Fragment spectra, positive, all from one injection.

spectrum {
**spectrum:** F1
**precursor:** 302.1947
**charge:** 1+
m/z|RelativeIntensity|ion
72.0553|7.0|
81.0694|3.0|
85.0644|3.1|
95.0488|2.7|
107.0485|22.1|C7H7O+
109.1005|3.1|
111.0435|4.1|C6H7O2+
114.1271|9.5|
115.1307|4.3|
119.0851|3.3|
121.1008|2.7|
123.0798|3.1|
137.0954|35.1|C9H13O+
143.0696|3.2|
147.1162|3.3|
153.0537|20.2|C8H9O3+
154.1225|3.0|
167.0693|75.2|
186.1479|6.1|C10H20NO2+
187.1513|7.7|
188.1536|7.4|
189.1264|3.5|
193.0853|4.7|
193.1213|100.0|C12H17O2+
197.1888|9.2|C13H25O+
207.1370|10.4|C13H19O2+ loss of C2H9NO3
217.1213|3.9|
225.1105|3.2|
235.0973|2.9|
235.1317|11.5|C14H19O3+ loss of CH9NO2
249.1477|2.8|
253.1060|3.6|
253.1419|27.8|C14H21O4+ loss of CH7NO
267.1578|33.8|C15H23O4+ loss of H2O + NH3
279.1167|3.4|
285.1682|3.0|
}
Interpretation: Likely formula C15H24O5 ([M+NH4]+, ion C15H28NO5+). Eluted at 445 s.

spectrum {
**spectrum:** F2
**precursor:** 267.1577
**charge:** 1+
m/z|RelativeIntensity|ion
71.9844|11.2|
81.0695|10.8|C6H9+
93.0694|10.0|C7H9+
95.0850|11.3|C7H11+
105.0693|10.6|C8H9+
107.0486|98.9|C7H7O+
107.0849|10.2|C8H11+
109.0642|14.1|C7H9O+
119.0848|18.1|C9H11+
121.1004|13.5|C9H13+
123.0798|19.0|C8H11O+
133.1005|16.2|C10H13+
137.0955|59.2|C9H13O+
147.0795|11.9|C10H11O+
147.1160|12.9|C11H15+
151.0745|13.1|C9H11O2+
161.0951|14.0|C11H13O+
161.1316|14.0|C12H17+
165.0903|10.5|C10H13O2+
167.0694|100.0|C9H11O3+
175.0745|11.7|
175.1108|12.9|C12H15O+ loss of C3H8O3
189.0902|13.5|C12H13O2+ loss of C3H10O2
189.1264|26.0|C13H17O+ loss of C2H6O3
193.0854|11.5|C11H13O3+ loss of C4H10O
193.1214|86.6|C12H17O2+ loss of C3H6O2
203.1418|11.9|C14H19O+ loss of CH2O2 + H2O
207.1000|20.6|C12H15O3+ loss of C3H8O
207.1365|34.7|C13H19O2+ loss of C2H4O2
217.1210|20.7|C14H17O2+ loss of CH6O2
221.1519|10.6|C14H21O2+ loss of CH2O2
235.0956|12.6|
235.1316|27.2|C14H19O3+ loss of CH4O
249.1471|25.2|C15H21O3+ loss of H2O
249.1839|9.4|
267.1573|23.1|C15H23O4+ precursor
}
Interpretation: Composition C15H23O4+; not identified further. Eluted at 446 s.

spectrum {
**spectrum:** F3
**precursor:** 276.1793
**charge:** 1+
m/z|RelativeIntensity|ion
55.0184|1.6|
69.0697|1.2|
81.0695|1.3|
85.0279|1.1|
85.0642|1.3|
93.0695|1.3|
95.0849|4.2|C7H11+
97.0643|1.5|
105.0696|1.3|
107.0849|5.5|C8H11+
111.0435|4.0|C6H7O2+
113.0591|3.4|
121.1005|9.2|C9H13+
129.0903|3.5|
131.0850|5.5|C10H11+
133.1006|2.6|
135.0800|1.4|
139.1110|8.3|C9H15O+
145.1007|1.3|
149.0953|18.7|C10H13O+
151.0744|1.2|
152.0783|1.4|
153.0902|2.8|
167.1058|100.0|C10H15O2+
177.0900|9.5|C11H13O2+ loss of C2H13NO3
181.0867|1.5|
181.1214|9.4|C11H17O2+ loss of C2H9NO3
185.1169|1.4|
195.1006|74.3|C11H15O3+ loss of C2H11NO2
199.1317|3.4|
209.1162|4.4|C12H17O3+ loss of CH9NO2
213.1109|35.0|C11H17O4+ loss of C2H9NO
216.1054|1.2|
227.1264|50.6|C12H19O4+ loss of CH7NO
244.0972|1.1|
244.1314|2.1|
}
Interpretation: Composition C13H26NO5+; not identified further. Eluted at 446 s.

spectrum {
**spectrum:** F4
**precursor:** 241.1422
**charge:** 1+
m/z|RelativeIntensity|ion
69.0696|10.1|C5H9+
81.0695|12.3|C6H9+
93.0693|19.2|C7H9+
95.0850|14.7|C7H11+
105.0694|10.9|C8H9+
107.0851|23.2|C8H11+
109.0642|8.4|C7H9O+
109.1007|9.7|C8H13+
119.0850|15.2|C9H11+
121.0642|16.7|C8H9O+
121.1005|58.9|C9H13+
123.0797|15.9|C8H11O+
123.1161|9.1|C9H15+
125.0955|17.5|C8H13O+
131.0847|8.5|C10H11+
133.1006|9.1|C10H13+
135.0799|18.6|C9H11O+
135.1161|86.8|C10H15+
137.0955|8.8|C9H13O+
145.1004|44.7|C11H13+ loss of C2H8O4
149.0954|19.0|C10H13O+ loss of C3H8O3
159.1160|14.2|C12H15+ loss of CH6O4
163.1108|100.0|C11H15O+ loss of C2H6O3
167.0697|8.7|C9H11O3+ loss of C4H10O
173.0951|23.0|C12H13O+ loss of CH8O3
177.1265|15.8|C12H17O+ loss of CH2O2 + H2O
181.0845|9.4|C10H13O3+ loss of C3H8O
181.1213|32.6|C11H17O2+ loss of C2H4O2
187.1111|11.3|C13H15O+ loss of 3 H2O
191.1057|80.4|C12H15O2+ loss of CH6O2
205.1213|34.2|C13H17O2+ loss of 2 H2O
209.1161|39.7|C12H17O3+ loss of CH4O
223.0878|12.0|
223.1313|30.1|C13H19O3+ loss of H2O
227.1265|99.8|C12H19O4+ loss of CH2
241.1407|52.5|C13H21O4+ precursor
}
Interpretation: Composition C13H21O4+; not identified further. Eluted at 446 s.

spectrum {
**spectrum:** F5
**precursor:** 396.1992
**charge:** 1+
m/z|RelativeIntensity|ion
80.0490|14.7|C5H6N+
95.0850|72.8|C7H11+
122.0593|17.5|C7H8NO+
140.0700|21.6|C7H10NO2+
145.1005|41.1|C11H13+
155.1056|17.9|C9H15O2+
157.1005|23.3|C12H13+
173.0953|21.4|C12H13O+
182.0804|22.0|C9H12NO3+
185.0951|19.0|C13H13O+
201.0900|37.8|C13H13O2+
202.1211|18.6|C13H16NO+
205.1212|21.6|C13H17O2+
217.1211|30.6|C14H17O2+
230.1162|11.7|C14H16NO2+
233.1158|15.0|C14H17O3+
234.1474|20.1|C14H20NO2+
244.1318|14.0|C15H18NO2+
245.1159|28.9|C15H17O3+
262.1424|66.9|C15H20NO3+
273.1463|9.9|C17H21O3+
276.1582|93.7|C16H22NO3+
277.1431|20.7|
294.1686|39.3|C16H24NO4+
301.1416|15.3|C18H21O4+ loss of C2H9NO3
304.1537|12.5|
319.1520|12.2|C18H23O5+ loss of C2H7NO2
329.1363|12.9|C19H21O5+ loss of CH9NO2
333.1674|15.5|C19H25O5+ loss of CH5NO2
336.1791|100.0|C18H26NO5+ loss of C2H4O2
347.1469|18.8|C19H23O6+ loss of CH7NO
354.1891|15.4|C18H28NO6+ loss of C2H2O
361.1614|16.5|
361.1993|18.5|
379.1725|25.6|C20H27O7+ loss of NH3
396.2029|13.0|C20H30NO7+ precursor
}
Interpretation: Composition C20H30NO7+; not identified further. Eluted at 447 s.

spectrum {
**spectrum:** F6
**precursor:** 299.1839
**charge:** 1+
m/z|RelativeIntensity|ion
67.0540|13.7|C5H7+
81.0695|41.9|C6H9+
93.0694|19.0|C7H9+
95.0850|20.2|C7H11+
97.0643|11.1|C6H9O+
105.0693|12.2|C8H9+
107.0849|27.0|C8H11+
109.0642|12.1|C7H9O+
119.0849|31.2|C9H11+
121.0642|12.8|C8H9O+
121.1005|16.6|C9H13+
123.0797|32.4|C8H11O+
125.0955|17.1|C8H13O+
133.1003|13.2|C10H13+
135.0794|12.1|C9H11O+
139.0747|17.2|C8H11O2+
147.0798|11.5|C10H11O+
151.0746|20.2|C9H11O2+
161.0952|17.8|C11H13O+
161.1315|28.3|C12H17+
175.1472|12.5|C13H19+
179.1058|12.6|C11H15O2+
185.1315|38.9|C14H17+
187.1473|11.2|C14H19+
189.0901|19.6|
193.1213|12.6|C12H17O2+
203.1421|92.1|C14H19O+ loss of C2H8O4
207.1006|21.9|
221.1185|13.6|
221.1523|100.0|C14H21O2+ loss of C2H6O3
231.1366|41.8|C15H19O2+ loss of CH8O3
235.0946|12.3|
249.1472|70.6|C15H21O3+ loss of CH6O2
263.1624|13.6|C16H23O3+ loss of 2 H2O
267.1217|11.7|
267.1576|31.3|C15H23O4+ loss of CH4O
}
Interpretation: Composition C16H27O5+; not identified further. Eluted at 447 s.

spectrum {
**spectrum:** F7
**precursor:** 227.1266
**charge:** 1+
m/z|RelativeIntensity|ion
55.0179|3.3|
67.0540|2.3|
69.0695|1.2|
71.0488|1.4|
79.0538|2.9|
81.0694|2.5|
83.0486|2.8|
85.0279|2.5|
93.0694|5.3|C7H9+
95.0850|5.7|C7H11+
97.0643|4.9|C6H9O+
105.0694|1.6|
107.0849|8.0|C8H11+
109.1005|1.3|
111.0434|7.5|C6H7O2+
121.1005|18.5|C9H13+
125.0590|1.4|
125.0952|1.4|
131.0849|5.4|C10H11+ loss of C2H8O4
133.1005|5.1|C10H13+ loss of C2H6O4
135.0797|2.4|
139.1110|21.1|C9H15O+ loss of C3H4O3
149.0953|17.6|C10H13O+ loss of C2H6O3
149.1315|2.3|
151.1110|2.3|
153.0902|2.0|
167.1058|100.0|C10H15O2+ loss of C2H4O2
168.1092|1.2|
173.1315|2.6|
177.0900|6.9|C11H13O2+ loss of CH6O2
185.1161|1.5|
191.1419|2.7|
195.1006|20.6|C11H15O3+ loss of CH4O
209.1523|5.3|
213.1109|10.6|C11H17O4+ loss of CH2
227.1259|1.3|C12H19O4+ precursor
}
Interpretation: Likely formula C12H18O4 ([M+H]+, ion C12H19O4+). Eluted at 447 s.

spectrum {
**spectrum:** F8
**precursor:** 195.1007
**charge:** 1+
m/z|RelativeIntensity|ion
55.0179|25.6|C3H3O+
57.0335|3.8|
67.0540|10.3|C5H7+
69.0332|3.7|
69.0696|8.6|C5H9+
71.0488|4.0|
71.9888|3.5|
79.0538|18.6|C6H7+
81.0695|8.4|C6H9+
83.0487|25.0|C5H7O+
85.0279|8.1|C4H5O2+
89.0592|6.4|
91.0537|5.5|C7H7+
93.0694|31.9|C7H9+
95.0850|12.0|C7H11+
97.0643|29.4|C6H9O+ loss of C5H6O2
99.0434|3.3|
105.0694|9.1|C8H9+ loss of C3H6O3
107.0486|7.2|C7H7O+ loss of C4H8O2
107.0849|29.7|C8H11+ loss of C3H4O3
109.1006|3.4|
111.0434|37.8|C6H7O2+ loss of C5H8O
117.0691|4.0|C9H9+ loss of C2H6O3
121.0642|14.6|C8H9O+ loss of C3H6O2
121.1005|57.3|C9H13+ loss of C2H2O3
125.0591|5.0|C7H9O2+ loss of C4H6O
131.0849|20.9|C10H11+ loss of CH2O2 + H2O
133.1005|4.4|C10H13+ loss of CH2O3
135.0797|12.7|C9H11O+ loss of C2H4O2
135.1161|7.1|
139.1110|74.4|C9H15O+ loss of C2O2
149.0953|45.5|C10H13O+ loss of CH2O2
153.0901|5.8|C9H13O2+ loss of C2H2O
167.1058|100.0|C10H15O2+ loss of CO
177.0900|12.3|C11H13O2+ loss of H2O
195.1006|41.0|C11H15O3+ precursor
}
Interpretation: Composition C11H15O3+; not identified further. Eluted at 447 s.

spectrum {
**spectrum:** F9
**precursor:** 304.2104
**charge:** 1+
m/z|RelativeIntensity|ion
69.0694|8.7|C5H9+
81.0695|17.9|C6H9+
93.0692|12.2|C7H9+
95.0851|26.1|C7H11+
106.0857|14.6|
107.0849|15.0|C8H11+
109.1006|12.1|C8H13+
125.0591|19.0|C7H9O2+
131.0848|7.5|C10H11+
135.0797|15.7|C9H11O+
139.0744|15.5|C8H11O2+
141.0902|7.4|C8H13O2+
149.0953|8.2|C10H13O+
149.1320|10.3|C11H17+
153.0900|8.0|C9H13O2+
163.0744|18.7|C10H11O2+
163.1470|8.1|C12H19+
167.1056|14.7|C10H15O2+
173.1315|70.2|C13H17+
177.0901|11.7|
191.1420|83.4|C13H19O+
195.1003|29.3|
209.1161|9.9|C12H17O3+ loss of C3H13NO2
209.1524|29.3|C13H21O2+ loss of C2H9NO3
219.1365|15.3|C14H19O2+ loss of CH11NO3
223.0951|41.7|
223.1679|100.0|C14H23O2+ loss of CH7NO3
227.1255|14.0|
237.1114|11.1|
237.1469|28.7|C14H21O3+ loss of CH9NO2
244.1347|9.1|
251.1634|12.3|C15H23O3+ loss of 2 H2O + NH3
255.1217|22.8|
269.1736|24.5|C15H25O4+ loss of H2O + NH3
272.1303|7.8|
273.1323|21.2|
}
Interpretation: Likely formula C15H26O5 ([M+NH4]+, ion C15H30NO5+). Eluted at 448 s.

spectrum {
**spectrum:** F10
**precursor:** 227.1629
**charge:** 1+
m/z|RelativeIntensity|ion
55.0178|3.3|
67.0540|2.1|
71.0487|1.1|
79.0538|2.8|
81.0694|2.0|
83.0487|2.9|
85.0279|2.5|
93.0694|4.8|C7H9+
95.0850|5.3|C7H11+
97.0643|5.3|C6H9O+
105.0693|1.4|
107.0849|6.6|C8H11+
111.0434|7.2|C6H7O2+
121.1005|16.4|C9H13+
125.0590|1.3|
131.0848|4.9|C10H11+ loss of C3H12O3
133.1004|4.9|C10H13+ loss of C3H10O3
135.0797|1.7|
139.1110|21.1|C9H15O+ loss of C4H8O2
149.0953|16.0|C10H13O+ loss of C3H10O2
167.1057|100.0|C10H15O2+ loss of C3H8O
173.1315|1.9|
177.0900|6.4|
185.1162|1.3|
191.1418|1.3|
195.1006|17.2|
209.1525|2.7|
213.1109|9.5|
}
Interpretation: Composition C13H23O3+; not identified further. Eluted at 448 s.

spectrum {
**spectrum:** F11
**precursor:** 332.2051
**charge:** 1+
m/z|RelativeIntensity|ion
81.0695|2.2|
93.0693|2.7|
99.0437|1.3|
111.0435|44.9|C6H7O2+
113.0588|1.2|
123.0798|15.4|C8H11O+
135.0797|5.6|C9H11O+
137.0591|3.1|
145.1003|2.1|
151.1113|1.2|
153.0900|4.7|C9H13O2+
159.1157|1.3|
169.0997|2.1|
173.0950|2.2|
177.1262|2.2|
187.1108|10.1|C13H15O+
191.1067|3.8|
195.1373|4.2|C12H19O2+
205.1213|17.3|C13H17O2+
215.1055|13.2|C14H15O2+
223.1317|22.0|C13H19O3+
233.1159|27.6|C14H17O3+ loss of C2H13NO3
251.1264|100.0|C14H19O4+ loss of C2H11NO2
255.1572|1.0|
265.1422|3.3|
283.1523|9.2|C15H23O5+ loss of CH7NO
314.3036|1.3|
}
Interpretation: Likely formula C16H26O6 ([M+NH4]+, ion C16H30NO6+). Eluted at 448 s.

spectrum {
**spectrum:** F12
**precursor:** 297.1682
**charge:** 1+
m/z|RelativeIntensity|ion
95.0849|7.0|C7H11+
97.0643|6.3|C6H9O+
107.0848|7.0|C8H11+
109.0642|6.1|C7H9O+
111.0435|7.7|C6H7O2+
119.0850|6.0|C9H11+
121.1005|6.6|C9H13+
123.0797|7.5|C8H11O+
131.0850|6.3|C10H11+
133.1007|6.3|C10H13+
145.1004|23.6|C11H13+
147.1158|6.7|C11H15+
149.0951|6.8|C10H13O+
159.1159|12.2|C12H15+
163.0750|6.2|C10H11O2+
163.1108|7.6|C11H15O+
169.1001|47.2|C13H13+
171.1160|8.9|C13H15+
177.0901|10.5|C11H13O2+
177.1263|6.1|C12H17O+
187.1108|100.0|C13H15O+
191.1056|25.0|C12H15O2+
205.0852|9.8|
205.1211|19.2|C13H17O2+ loss of C3H8O3
215.1055|20.9|C14H15O2+ loss of C2H10O3
219.1030|6.5|
219.1368|37.0|C14H19O2+ loss of C2H6O3
233.0817|6.0|
233.1158|53.9|C14H17O3+ loss of C2H8O2
237.1084|9.4|
237.1457|14.0|
247.1318|18.4|C15H19O3+ loss of CH6O2
265.1062|8.8|
265.1422|38.3|C15H21O4+ loss of CH4O
279.1580|6.4|C16H23O4+ loss of H2O
297.1679|16.8|C16H25O5+ precursor
}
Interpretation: Composition C16H25O5+; not identified further. Eluted at 449 s.

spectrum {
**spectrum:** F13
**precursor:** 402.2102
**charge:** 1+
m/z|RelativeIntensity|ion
83.0486|36.9|C5H7O+
109.0642|32.8|C7H9O+
112.1114|36.7|
113.0591|76.1|C6H9O2+
115.0384|46.4|C5H7O3+
119.0854|27.6|C9H11+
121.1005|28.2|C9H13+
129.0903|32.0|C7H13O2+
149.0592|41.6|C9H9O2+
151.0748|29.3|C9H11O2+
159.0646|100.0|C7H11O4+
181.0854|32.9|C10H13O3+
186.1479|83.9|C10H20NO2+
213.1101|45.9|C11H17O4+
215.1070|36.7|
219.1004|28.0|C13H15O3+
229.1218|29.3|
233.1165|36.2|
243.1009|29.2|
247.0959|27.6|
247.1305|38.1|
255.1205|34.4|C13H19O5+
261.1106|41.3|
275.1269|69.7|C16H19O4+
293.1374|61.5|C16H21O5+
303.1218|30.3|C17H19O5+ loss of C2H13NO3
307.1519|74.7|C17H23O5+ loss of C2H9NO3
317.1378|27.9|
321.1323|39.4|C17H21O6+ loss of C2H11NO2
325.1281|29.3|
335.1478|72.4|C18H23O6+ loss of CH9NO2
335.1843|30.0|
353.1207|39.2|
353.1579|77.9|C18H25O7+ loss of CH7NO
367.1740|53.4|C19H27O7+ loss of H2O + NH3
385.1885|33.5|
}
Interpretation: Composition C19H32NO8+; not identified further. Eluted at 449 s.

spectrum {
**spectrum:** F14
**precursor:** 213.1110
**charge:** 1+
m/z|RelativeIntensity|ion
55.0179|5.4|C3H3O+
67.0540|3.7|
69.0696|4.0|
71.0488|2.4|
79.0538|5.1|C6H7+
81.0694|4.8|C6H9+
83.0486|7.2|C5H7O+
83.0851|2.1|
85.0280|4.4|C4H5O2+
91.0536|2.0|
93.0694|12.1|C7H9+
95.0850|9.1|C7H11+
97.0642|8.6|C6H9O+
99.0435|2.0|
105.0691|3.0|
107.0849|12.1|C8H11+
109.1006|2.2|
111.0434|9.9|C6H7O2+
119.0847|2.6|
121.0641|3.5|
121.1005|31.9|C9H13+ loss of C2H4O4
125.0590|2.7|
125.0952|2.7|
131.0848|8.6|C10H11+ loss of CH6O4
133.1003|2.5|
135.0797|4.1|C9H11O+ loss of C2H6O3
135.1161|3.9|
139.1110|38.4|C9H15O+ loss of C2H2O3
149.0953|26.3|C10H13O+ loss of CH2O2 + H2O
153.0901|6.5|C9H13O2+ loss of C2H4O2
157.1002|2.1|
167.1057|100.0|C10H15O2+ loss of CH2O2
177.0900|5.7|C11H13O2+ loss of 2 H2O
185.0957|2.8|
195.1004|11.2|C11H15O3+ loss of H2O
213.1107|13.3|C11H17O4+ precursor
}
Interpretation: Composition C11H17O4+; not identified further. Eluted at 449 s.

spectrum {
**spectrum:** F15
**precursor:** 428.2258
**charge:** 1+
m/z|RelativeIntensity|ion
121.0641|22.5|C8H9O+
203.1058|22.5|C13H15O2+
213.1265|34.8|C15H17O+
215.1419|23.3|C15H19O+
227.1417|27.7|C16H19O+
241.1213|31.6|
245.1154|27.6|
255.1365|46.5|
259.1324|34.2|
273.1469|54.7|
283.1313|38.6|C18H19O3+
287.1268|26.3|
287.1627|38.0|C18H23O3+
295.1521|25.1|C16H23O5+
301.1420|52.0|C18H21O4+
305.1369|29.6|
315.1574|100.0|C19H23O4+
319.1156|32.4|
319.1522|36.2|C18H23O5+
329.1362|46.1|C19H21O5+ loss of C2H13NO3
333.1309|30.8|C18H21O6+ loss of C3H13NO2
333.1678|79.7|C19H25O5+ loss of C2H9NO3
343.1533|22.7|
347.1467|40.1|C19H23O6+ loss of C2H11NO2
347.1840|28.4|C20H27O5+ loss of CH7NO3
351.1438|39.4|
351.1754|39.7|
361.1250|23.4|
361.1626|61.4|C20H25O6+ loss of CH9NO2
365.1952|33.5|
375.1780|22.6|C21H27O6+ loss of 2 H2O + NH3
379.1308|49.6|
379.1772|73.0|
393.1894|55.2|C21H29O7+ loss of H2O + NH3
411.1588|23.7|
411.1996|25.1|C21H31O8+ loss of NH3
}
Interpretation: Likely formula C21H30O8 ([M+NH4]+, ion C21H34NO8+). Eluted at 449 s.

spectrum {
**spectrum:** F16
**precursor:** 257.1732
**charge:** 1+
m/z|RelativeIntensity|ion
57.0334|5.7|C3H5O+
67.0539|7.8|C5H7+
69.0696|6.9|C5H9+
75.0257|5.9|
81.0694|15.5|C6H9+
91.0537|12.0|C7H7+
95.0850|7.6|C7H11+
97.0643|11.2|C6H9O+
105.0693|12.0|C8H9+
107.0849|8.7|C8H11+
109.0642|7.2|C7H9O+
109.1006|5.7|C8H13+
111.0434|6.6|C6H7O2+
113.0589|6.1|C6H9O2+
119.0849|18.1|C9H11+
121.1005|8.0|C9H13+
123.0797|7.0|C8H11O+
131.0849|6.1|C10H11+
133.1004|21.4|C10H13+
147.1160|90.5|C11H15+
149.0952|7.3|
151.1109|12.9|C10H15O+
157.1003|24.4|C12H13+
161.1317|6.2|C12H17+ loss of C2H8O4
165.0900|5.7|
165.1265|28.9|C11H17O+ loss of C3H8O3
175.1108|65.2|C12H15O+ loss of C2H10O3
175.1458|5.8|
193.0855|6.6|
193.1213|100.0|C12H17O2+ loss of C2H8O2
193.1572|6.0|C13H21O+ loss of CH2O2 + H2O
207.1368|11.0|C13H19O2+ loss of CH6O2
211.1319|6.5|C12H19O3+ loss of C2H6O
221.1523|29.7|C14H21O2+ loss of 2 H2O
225.1471|37.1|C13H21O3+ loss of CH4O
239.1620|7.4|C14H23O3+ loss of H2O
}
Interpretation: Composition C14H25O4+; not identified further. Eluted at 449 s.

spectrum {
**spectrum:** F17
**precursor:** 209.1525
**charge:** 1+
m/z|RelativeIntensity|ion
67.0540|9.1|C5H7+
79.0538|11.5|C6H7+
81.0694|9.7|C6H9+
91.0537|6.8|C7H7+
93.0694|20.7|C7H9+
95.0486|5.3|C6H7O+
95.0850|8.2|C7H11+
97.0643|7.4|C6H9O+
105.0694|17.4|C8H9+
107.0849|77.9|C8H11+
109.0642|4.2|C7H9O+
109.1005|5.7|C8H13+
111.0799|4.0|C7H11O+ loss of C6H10O
117.0691|4.3|
119.0848|5.2|C9H11+ loss of C4H10O2
121.0641|5.1|C8H9O+ loss of C5H12O
121.1005|52.9|C9H13+ loss of C4H8O2
123.0797|11.0|C8H11O+ loss of C5H10O
125.0953|5.2|C8H13O+ loss of C5H8O
131.0848|48.3|C10H11+ loss of C3H10O2
133.1004|15.3|C10H13+ loss of C3H8O2
135.0797|15.8|C9H11O+ loss of C4H10O
135.1161|6.1|C10H15+ loss of C3H6O2
145.1003|4.6|C11H13+ loss of C2H8O2
149.0592|4.9|
149.0953|100.0|C10H13O+ loss of C3H8O
149.1316|11.7|C11H17+ loss of C2H4O2
151.1109|6.6|C10H15O+ loss of C3H6O
163.1105|5.2|C11H15O+ loss of C2H6O
163.1472|4.6|C12H19+ loss of CH2O2
173.1315|11.7|C13H17+ loss of 2 H2O
177.0901|15.5|
181.1210|6.1|C11H17O2+ loss of C2H4
191.1056|6.3|
191.1420|10.8|C13H19O+ loss of H2O
209.1522|20.3|C13H21O2+ precursor
}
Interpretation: Composition C13H21O2+; not identified further. Eluted at 449 s.

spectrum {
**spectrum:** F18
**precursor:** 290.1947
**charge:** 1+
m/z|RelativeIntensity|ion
71.0488|50.3|C4H7O+
93.0694|38.5|C7H9+
95.0850|79.2|C7H11+
99.0434|24.5|C5H7O2+
107.0849|46.2|C8H11+
109.1007|22.5|C8H13+
119.0853|23.7|C9H11+
121.0640|27.7|C8H9O+
121.1004|100.0|C9H13+
127.1113|32.7|C8H15O+
135.1159|62.2|C10H15+
145.1008|35.2|C11H13+
149.0591|44.1|C9H9O2+
149.0956|23.4|C10H13O+
153.0901|22.7|C9H13O2+
153.1266|83.7|C10H17O+
163.1110|91.1|C11H15O+
167.1058|27.8|
181.0843|22.6|
181.1213|96.0|C11H17O2+
191.1057|26.1|C12H15O2+ loss of C2H13NO3
195.1009|27.7|C11H15O3+ loss of C3H13NO2
195.1369|88.5|C12H19O2+ loss of C2H9NO3
209.1164|24.8|C12H17O3+ loss of C2H11NO2
213.1117|40.3|C11H17O4+ loss of C3H11NO
213.1472|70.9|C12H21O3+ loss of C2H7NO2
222.1560|41.7|
223.1316|36.8|C13H19O3+ loss of CH9NO2
223.1687|31.6|
227.1262|28.4|C12H19O4+ loss of C2H9NO
230.1171|68.2|
241.1421|71.9|C13H21O4+ loss of CH7NO
258.1122|61.1|
259.1520|33.1|C13H23O5+ loss of CH5N
272.1310|21.9|
272.1680|39.2|
}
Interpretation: Likely formula C14H24O5 ([M+NH4]+, ion C14H28NO5+). Eluted at 450 s.

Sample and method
Listed for the study as a whole: environmental samples, Synechococcus
MS platform: Q Exactive Plus
Preparation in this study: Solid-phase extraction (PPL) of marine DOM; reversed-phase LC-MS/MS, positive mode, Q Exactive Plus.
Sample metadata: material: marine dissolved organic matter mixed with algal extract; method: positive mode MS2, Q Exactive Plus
Study: DOM Inter-Laboratory-LCMS-2021-Lab030
Tags: DOM, Interlab study
